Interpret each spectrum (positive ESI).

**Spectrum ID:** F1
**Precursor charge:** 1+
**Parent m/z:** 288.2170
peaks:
#1 88.0759 = 100
#2 81.0701 = 56 C6H9+
#3 133.1015 = 53
#4 95.0856 = 49 C7H11+ (loss of C8H19NO4)
#5 106.0864 = 48
#6 147.1171 = 45 C11H15+ (loss of C4H15NO4)
#7 83.0857 = 44 C6H11+
#8 105.0700 = 43 C8H9+ (loss of C7H21NO4)
#9 109.1013 = 41 C8H13+ (loss of C7H17NO4)
#10 121.1014 = 38
#11 119.0859 = 37 C9H11+ (loss of C6H19NO4)
#12 107.0856 = 37 C8H11+ (loss of C7H19NO4)
#13 227.2006 = 36 C14H27O2+ (loss of CH3NO2)
#14 93.0701 = 33 C7H9+ (loss of C8H21NO4)
#15 161.1327 = 33 C12H17+ (loss of C3H13NO4)
#16 159.1170 = 29 C12H15+ (loss of C3H15NO4)
#17 145.1013 = 29 C11H13+ (loss of C4H17NO4)
#18 91.0543 = 26 C7H7+ (loss of C8H23NO4)
#19 57.0704 = 24 C4H9+
#20 135.1169 = 24
#21 221.1539 = 23 C14H21O2+ (loss of CH9NO2)
#22 67.0546 = 23 C5H7+
#23 123.1170 = 21 C9H15+ (loss of C6H15NO4)
#24 125.0963 = 20 C8H13O+ (loss of C7H17NO3)
#25 69.0702 = 20 C5H9+
#26 55.0548 = 20 C4H7+
#27 97.0650 = 20 C6H9O+ (loss of C9H21NO3)
#28 271.2419 = 20
END
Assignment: Ion formula C15H30NO4+; adduct and structure open. Retention 4.3 min.

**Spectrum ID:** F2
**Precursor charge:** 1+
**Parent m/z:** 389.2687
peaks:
#1 389.2686 = 100 precursor
#2 353.2480 = 66 C24H33O2+ (loss of 2 H2O)
#3 81.0701 = 65 C6H9+
#4 95.0856 = 62 C7H11+
#5 149.0235 = 55
#6 147.1170 = 54 C11H15+
#7 371.2586 = 47 C24H35O3+ (loss of H2O)
#8 107.0857 = 46 C8H11+
#9 159.1170 = 42 C12H15+
#10 121.1013 = 42
#11 93.0700 = 40 C7H9+
#12 133.1013 = 39
#13 135.1170 = 39
#14 109.1013 = 37 C8H13+
#15 145.1014 = 37 C11H13+
#16 119.0857 = 36 C9H11+
#17 105.0700 = 34 C8H9+
#18 335.2377 = 31 C24H31O+ (loss of 3 H2O)
#19 157.1014 = 31 C12H13+
#20 131.0857 = 30 C10H11+
#21 161.1327 = 29 C12H17+
#22 355.2641 = 28
#23 67.0546 = 26 C5H7+
#24 175.1118 = 24 C12H15O+
#25 149.1327 = 24 C11H17+
#26 173.1328 = 23 C13H17+
#27 79.0545 = 22 C6H7+
#28 177.1276 = 22 C12H17O+
END
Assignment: Level 3: related to the [M+H-H2O]+ ion of Deoxycholic acid, CC(CCC(=O)O)C1CCC2C3CCC4CC(O)CCC4(C)C3CC(O)C12C, with +O -H2 (+13.9793 Da). Ion formula C24H37O4+. Suggests CH2 oxidized to a carbonyl. The link is tentative. Retention 4.1 min.

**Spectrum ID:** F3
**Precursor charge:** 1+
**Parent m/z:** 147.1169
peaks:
#1 147.1170 = 100 precursor
#2 119.0857 = 60 C9H11+ (loss of C2H4)
#3 105.0700 = 58 C8H9+ (loss of C3H6)
#4 123.9645 = 39
#5 91.0543 = 31 C7H7+ (loss of C4H8)
#6 105.0336 = 21
#7 81.0701 = 12 C6H9+ (loss of C5H6)
#8 93.0700 = 10 C7H9+ (loss of C4H6)
#9 105.9540 = 10
#10 67.0546 = 10 C5H7+ (loss of C6H8)
#11 79.0545 = 7 C6H7+ (loss of C5H8)
#12 64.9277 = 7
#13 107.0856 = 6 C8H11+ (loss of C3H4)
#14 120.0889 = 6
#15 106.0733 = 5
#16 84.0446 = 5
#17 69.0703 = 4 C5H9+ (loss of C6H6)
#18 100.1122 = 4
#19 102.0551 = 3
#20 92.0577 = 3
#21 145.1012 = 2
#22 121.1013 = 2
#23 102.0915 = 2
#24 55.0548 = 2
END
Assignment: Ion formula C11H15+; adduct and structure open. Possibly formed in the source. Retention 4.3 min.

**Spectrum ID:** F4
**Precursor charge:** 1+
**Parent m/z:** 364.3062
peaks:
#1 279.2322 = 100 C18H31O2+ (loss of CH11NO3)
#2 95.0856 = 49 C7H11+
#3 81.0701 = 47 C6H9+
#4 109.1013 = 35 C8H13+
#5 261.2217 = 27 C18H29O+ (loss of CH13NO4)
#6 297.2428 = 25 C18H33O3+ (loss of CH9NO2)
#7 67.0547 = 25 C5H7+
#8 123.1170 = 21 C9H15+
#9 280.2356 = 21
#10 121.1014 = 17
#11 243.2111 = 14
#12 135.1170 = 13
#13 69.0703 = 11 C5H9+
#14 107.0856 = 11 C8H11+
#15 147.1170 = 11 C11H15+
#16 137.1327 = 11 C10H17+
#17 161.1327 = 10 C12H17+
#18 83.0857 = 9 C6H11+
#19 93.0700 = 8 C7H9+
#20 133.1014 = 8
#21 97.1013 = 8 C7H13+
#22 149.1327 = 7 C11H17+
#23 119.0858 = 7 C9H11+
#24 173.1327 = 6 C13H17+ (loss of C6H25NO5)
#25 165.1276 = 6 C11H17O+ (loss of C8H25NO4)
#26 298.2462 = 6
#27 311.2586 = 6 C19H35O3+ (loss of 2 H2O + NH3)
#28 262.2249 = 5
END
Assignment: C19H42NO5+; most likely C19H38O5 as [M+NH4]+. No structure assigned. Class: Fatty Acyls. Retention 4.2 min.

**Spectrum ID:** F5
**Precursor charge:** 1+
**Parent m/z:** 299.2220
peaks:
#1 249.1853 = 100 C16H25O2+ (loss of CH6O2)
#2 121.1014 = 64
#3 93.0700 = 34 C7H9+
#4 107.0857 = 32 C8H11+ (loss of C9H20O4)
#5 135.1170 = 30
#6 133.1014 = 28
#7 95.0856 = 27 C7H11+
#8 81.0701 = 26 C6H9+
#9 137.0963 = 23 C9H13O+ (loss of C8H18O3)
#10 151.1120 = 21 C10H15O+ (loss of C7H16O3)
#11 67.0547 = 21 C5H7+
#12 213.1641 = 20 C16H21+ (loss of CH10O4)
#13 147.1171 = 20 C11H15+ (loss of C6H16O4)
#14 231.1746 = 18 C16H23O+ (loss of CH8O3)
#15 83.0858 = 18 C6H11+
#16 79.0546 = 17 C6H7+
#17 149.0963 = 16 C10H13O+ (loss of C7H18O3)
#18 250.1887 = 16
#19 119.0858 = 15 C9H11+ (loss of C8H20O4)
#20 131.0857 = 15 C10H11+ (loss of C7H20O4)
#21 91.0544 = 14 C7H7+
#22 109.1014 = 12 C8H13+ (loss of C9H18O4)
#23 281.2117 = 11 C17H29O3+ (loss of H2O)
#24 69.0703 = 11 C5H9+
#25 123.0806 = 11 C8H11O+ (loss of C9H20O3)
#26 203.1799 = 10 C15H23+ (loss of C2H8O4)
#27 153.0912 = 10 C9H13O2+ (loss of C8H18O2)
#28 111.0806 = 10 C7H11O+ (loss of C10H20O3)
END
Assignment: Ion formula C17H31O4+; adduct and structure open. Retention 4.4 min.

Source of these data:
Species: Mus musculus
MS platform: Q Exactive
Study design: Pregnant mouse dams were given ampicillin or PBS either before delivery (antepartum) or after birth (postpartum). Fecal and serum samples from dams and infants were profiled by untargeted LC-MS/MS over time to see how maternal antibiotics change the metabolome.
Method: C18 positive mode DDA Q Exactive
Material: feces
Data set: Maternal Infant Mouse Antibiotics
Accession: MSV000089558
